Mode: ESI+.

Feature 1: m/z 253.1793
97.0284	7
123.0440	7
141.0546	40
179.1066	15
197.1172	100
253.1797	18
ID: Fragment formulas: 197.1172 C11H17O3+, 179.1066 C11H15O2+, 141.0546 C7H9O3+, 123.0440 C7H7O2+, 97.0284 C5H5O2+. Likely formula C15H24O3 ([M+H]+, ion C15H25O3+). Retention 281 s.
Possible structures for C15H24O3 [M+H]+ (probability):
  0.09 5,7-ditert-butyl-8-oxabicyclo[3.2.1]octane-3,6-dione, CC(C)(C)C1C(=O)C2(C(C)(C)C)CC(=O)CC1O2
  0.04 CC(C)(C)CC(=O)C=CC=CC(=O)OC(C)(C)C (in silico)
  0.87 other

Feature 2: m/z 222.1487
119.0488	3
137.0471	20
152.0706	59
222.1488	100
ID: Assigned ions: 152.0706 C8H10NO2+, 119.0488 C8H7O+. Composition C13H20NO2+; not identified further. Retention 294 s.

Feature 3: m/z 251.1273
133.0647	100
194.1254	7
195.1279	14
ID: Likely formula C14H18O4 ([M+H]+, ion C14H19O4+). Retention 309 s.

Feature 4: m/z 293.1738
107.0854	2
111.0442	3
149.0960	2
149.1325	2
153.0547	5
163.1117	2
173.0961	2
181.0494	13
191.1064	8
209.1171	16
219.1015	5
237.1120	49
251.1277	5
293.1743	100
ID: Likely formula C17H24O4 ([M+H]+, ion C17H25O4+). Retention 317 s.

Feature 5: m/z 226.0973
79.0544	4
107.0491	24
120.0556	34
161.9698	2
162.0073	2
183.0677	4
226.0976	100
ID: Drometrizole, C13H11N3O, [M+H]+, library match (level 2). SMILES Cc1ccc(O)c(-n2nc3ccccc3n2)c1. Retention 319 s.

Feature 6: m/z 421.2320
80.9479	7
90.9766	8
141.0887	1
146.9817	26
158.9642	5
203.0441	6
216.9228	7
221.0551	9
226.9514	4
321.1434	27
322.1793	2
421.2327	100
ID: Likely formula C18H39O7P ([M+Na]+, ion C18H39NaO7P+). Retention 320 s.
Possible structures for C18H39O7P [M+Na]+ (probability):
  0.17 Tri(butoxyethyl)phosphate, CCCCOCCOP(=O)(OCCOCCCC)OCCOCCCC
  0.83 other

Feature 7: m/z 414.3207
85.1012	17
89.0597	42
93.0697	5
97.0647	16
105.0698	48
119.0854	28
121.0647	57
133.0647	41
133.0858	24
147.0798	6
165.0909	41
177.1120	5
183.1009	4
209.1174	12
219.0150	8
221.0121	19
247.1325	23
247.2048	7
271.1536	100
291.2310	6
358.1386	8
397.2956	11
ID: Likely formula C23H40O5 ([M+NH4]+, ion C23H44NO5+). Retention 339 s.
Possible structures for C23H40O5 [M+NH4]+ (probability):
  0.30 CCCCCCC(C)(C)c1ccc(OCCOCCOCCOCCO)cc1
  0.70 other

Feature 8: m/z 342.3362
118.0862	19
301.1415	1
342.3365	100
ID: Composition C21H44NO2+; not identified further. Retention 348 s.
Possible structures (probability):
  0.15 (2-hexadecoxy-2-oxoethyl)-trimethylazanium, CCCCCCCCCCCCCCCCOC(=O)C[N+](C)(C)C as [M]+
  0.03 hexadecyl 5-aminopentanoate, CCCCCCCCCCCCCCCCOC(=O)CCCCN as [M+H]+
  0.82 other

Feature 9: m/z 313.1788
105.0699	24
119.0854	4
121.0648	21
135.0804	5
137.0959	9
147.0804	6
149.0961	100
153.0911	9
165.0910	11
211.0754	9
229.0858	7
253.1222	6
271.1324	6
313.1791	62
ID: Main product ions: 165.0910 C10H13O2+, 149.0961 C10H13O+, 121.0648 C8H9O+, 105.0699 C8H9+. Tentative composition C20H25O3+. Retention 350 s.

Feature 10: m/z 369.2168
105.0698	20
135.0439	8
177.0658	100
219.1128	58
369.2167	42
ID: Likely formula C22H28N2O3 ([M+H]+, ion C22H29N2O3+). Retention 351 s.

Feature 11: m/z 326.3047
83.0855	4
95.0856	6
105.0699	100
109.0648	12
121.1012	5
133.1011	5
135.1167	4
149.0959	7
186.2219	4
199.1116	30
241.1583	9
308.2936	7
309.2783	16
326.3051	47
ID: Composition C20H40NO2+; not identified further. Retention 364 s.

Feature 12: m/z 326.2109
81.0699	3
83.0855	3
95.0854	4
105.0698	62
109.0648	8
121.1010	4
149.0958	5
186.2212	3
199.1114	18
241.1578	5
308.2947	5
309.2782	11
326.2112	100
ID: Assigned ions: 199.1114 C14H15O+, 105.0698 C8H9+. Composition C21H28NO2+; not identified further. Retention 364 s.

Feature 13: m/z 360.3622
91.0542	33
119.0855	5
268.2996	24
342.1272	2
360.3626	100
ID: Fragment formulas: 268.2996 C18H38N+, 119.0855 C9H11+, 91.0542 C7H7+. Cetalkonium, CCCCCCCCCCCCCCCC[N+](C)(C)Cc1ccccc1 or a close isomer (C25H46N, [M]+). Retention 372 s.
Possible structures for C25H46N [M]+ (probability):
  0.97 Cetalkonium, CCCCCCCCCCCCCCCC[N+](C)(C)Cc1ccccc1
  0.03 other

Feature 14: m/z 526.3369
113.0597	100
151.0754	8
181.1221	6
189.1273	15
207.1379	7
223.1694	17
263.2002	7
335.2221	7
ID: Composition C28H48NO8+; not identified further. Retention 382 s.

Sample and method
Organism: Homo sapiens
MS platform: Q Exactive
Preparation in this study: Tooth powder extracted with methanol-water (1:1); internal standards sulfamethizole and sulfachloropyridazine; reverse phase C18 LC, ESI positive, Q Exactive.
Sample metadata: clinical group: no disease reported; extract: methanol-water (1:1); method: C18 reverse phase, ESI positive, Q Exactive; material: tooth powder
Title: phase2 1000 teeth
